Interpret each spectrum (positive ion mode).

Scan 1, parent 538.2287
137.0598, 1.00 = C8H9O2+; 161.0600, 0.16 = C10H9O2+; 175.0756, 0.27 = C11H11O2+; 187.0755, 0.07 = C12H11O2+; 219.0807, 0.07 = C16H11O+; 251.1071, 0.11 = C17H15O2+; 279.1019, 0.10 = C18H15O3+; 311.1279, 0.27 = C19H19O4+; 323.1281, 0.12; 341.1386, 0.12 = C20H21O5+
What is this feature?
Level 2: Dehydrodiconiferyl alcohol 4-O-beta-D-glucopyranoside | C26H32O11 | [M+NH4]+ | COc1cc(C2Oc3c(OC)cc(C=CCO)cc3C2CO)ccc1OC1OC(CO)C(O)C(O)C1O Isomers are not excluded. Collision energy 27.5.

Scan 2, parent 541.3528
67.0551, 0.40 = C5H7+; 79.0550, 0.30 = C6H7+; 81.0342, 0.58 = C5H5O+; 81.0706, 0.38 = C6H9+; 91.0549, 0.44 = C7H7+; 93.0706, 0.25 = C7H9+; 105.0704, 0.47 = C8H9+; 119.0859, 0.27 = C9H11+; 275.2008, 0.57 = C18H27O2+; 541.3531, 1.00 = C33H49O6+ (precursor)
What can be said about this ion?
Ion formula C33H49O6+; adduct and structure open. (p = 0.97). Collision energy 27.5.

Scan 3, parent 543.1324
69.0399, 0.01; 88.1116, 0.01; 189.0121, 0.01; 220.9587, 0.01; 307.8680, 0.01; 363.0693, 0.02 = C15H16NaO9+; 381.0795, 0.12 = C15H18NaO10+; 543.1324, 1.00 = C21H28NaO15+ (precursor)
Which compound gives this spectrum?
Ion C21H28NaO15+, likely [M+Na]+ of C21H28O15; structure open. (p = 0.96). Collision energy 27.5.

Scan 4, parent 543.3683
67.0551, 0.40 = C5H7+; 79.0549, 0.44 = C6H7+; 81.0706, 0.43 = C6H9+; 93.0705, 0.54 = C7H9+; 95.0861, 0.39 = C7H11+; 107.0860, 0.34 = C8H11+; 135.1170, 0.35 = C10H15+; 163.1119, 0.41 = C11H15O+; 227.1279, 0.82 = C12H19O4+; 543.3684, 1.00 = C33H51O6+ (precursor)
Best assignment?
Ion formula C33H51O6+; adduct and structure open. (p = 0.94). Collision energy 27.5.

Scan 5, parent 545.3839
55.0551, 0.25 = C4H7+; 67.0551, 0.51 = C5H7+; 79.0550, 0.33 = C6H7+; 81.0706, 0.47 = C6H9+; 91.0549, 0.29 = C7H7+; 93.0705, 0.33 = C7H9+; 95.0861, 0.33 = C7H11+; 105.0704, 0.26 = C8H9+; 527.3738, 0.52 = C33H51O5+; 545.3843, 1.00 = C33H53O6+ (precursor)
What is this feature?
Ion formula C33H53O6+; adduct and structure open. (p = 0.94). Collision energy 27.5.

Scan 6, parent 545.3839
55.0551, 0.26 = C4H7+; 67.0551, 0.50 = C5H7+; 79.0549, 0.36 = C6H7+; 81.0342, 0.25 = C5H5O+; 81.0706, 0.50 = C6H9+; 91.0549, 0.28 = C7H7+; 93.0705, 0.32 = C7H9+; 95.0861, 0.27 = C7H11+; 527.3736, 0.45 = C33H51O5+; 545.3840, 1.00 = C33H53O6+ (precursor)
What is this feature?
Ion formula C33H53O6+; adduct and structure open. (p = 0.94). Collision energy 27.5.

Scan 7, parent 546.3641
67.0551, 0.31 = C5H7+; 79.0549, 0.18 = C6H7+; 81.0342, 0.45 = C5H5O+; 81.0707, 0.39 = C6H9+; 91.0548, 0.17 = C7H7+; 93.0705, 0.29 = C7H9+; 107.0860, 0.19 = C8H11+; 267.1594, 0.58 = C15H23O4+; 269.1750, 0.56 = C15H25O4+; 461.2901, 1.00 = C27H41O6+
Best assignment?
Ion C28H52NO9+, likely [M+NH4]+ of C28H48O9; structure open. (p = 0.99). Collision energy 27.5.

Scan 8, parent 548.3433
67.0552, 0.41 = C5H7+; 79.0550, 0.39 = C6H7+; 81.0705, 0.29 = C6H9+; 91.0547, 0.31 = C7H7+; 93.0705, 0.53 = C7H9+; 105.0703, 0.36 = C8H9+; 119.0860, 0.35 = C9H11+; 121.1014, 0.29 = C9H13+; 259.2058, 0.44 = C18H27O+; 351.2531, 1.00 = C21H35O4+
What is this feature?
Ion formula C27H50NO10+; adduct and structure open. (p = 0.99). Collision energy 27.5.

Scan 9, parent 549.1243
69.0343, 0.03; 85.0291, 0.05 = C4H5O2+; 127.0392, 0.04; 167.0341, 0.08 = C8H7O4+; 203.0704, 0.04; 231.0656, 0.14 = C13H11O4+; 245.0811, 0.03; 301.0706, 1.00 = C16H13O6+
Identity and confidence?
Ion C25H25O14+, likely [M+H]+ of C25H24O14; structure open. (p = 0.97). Collision energy 27.5.
Candidates for C25H24O14 [M+H]+, with the chance of each: COc1cc(O)c2c(=O)c(OC3OC(COC(=O)CC(=O)O)C(O)C(O)C3O)c(-c3ccc(O)cc3)oc2c1 (in silico) (0.12); not listed (0.88)

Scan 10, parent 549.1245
69.0343, 0.05 = C4H5O+; 81.0342, 0.06 = C5H5O+; 85.0291, 0.08 = C4H5O2+; 87.0084, 0.04 = C3H3O3+; 109.0289, 0.05 = C6H5O2+; 127.0392, 0.07 = C6H7O3+; 258.0524, 0.04; 286.0472, 0.04; 301.0708, 1.00 = C16H13O6+
Identity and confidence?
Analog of Quercetin 3-O-malonylglucoside (O=C(O)CC(=O)OCC1OC(Oc2c(-c3ccc(O)c(O)c3)oc3cc(O)cc(O)c3c2=O)C(O)C(O)C1O); mass difference -1.9793, +CH2 -O. So [M+H]+ of C25H24O14. The link is tentative. Collision energy 27.5.

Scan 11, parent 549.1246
69.0344, 0.06 = C4H5O+; 81.0343, 0.04 = C5H5O+; 85.0291, 0.06 = C4H5O2+; 97.0290, 0.10 = C5H5O2+; 127.0392, 0.04 = C6H7O3+; 145.0497, 0.04 = C6H9O4+; 258.0523, 0.05; 286.0470, 0.04; 301.0708, 1.00 = C16H13O6+
Annotation?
Level 3: related to the [M+H]+ ion of Quercetin 3-O-malonylglucoside, O=C(O)CC(=O)OCC1OC(Oc2c(-c3ccc(O)c(O)c3)oc3cc(O)cc(O)c3c2=O)C(O)C(O)C1O, with +CH2 -O (-1.9793 Da). So [M+H]+ of C25H24O14. The scaffold is a hypothesis. Collision energy 27.5.

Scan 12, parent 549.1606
242.0574, 0.12 = C14H10O4+•; 270.0524, 0.11 = C15H10O5+•; 285.0758, 1.00 = C16H13O5+
Identity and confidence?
Ion formula C26H29O13+; adduct and structure open. (p = 0.99). Collision energy 27.5.

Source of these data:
Study organism: Robinia pseudoacacia
MS platform: Q Exactive
Dataset: Reference metabolome of Robinia pseudoacacia, several tissues, redundant spectra removed
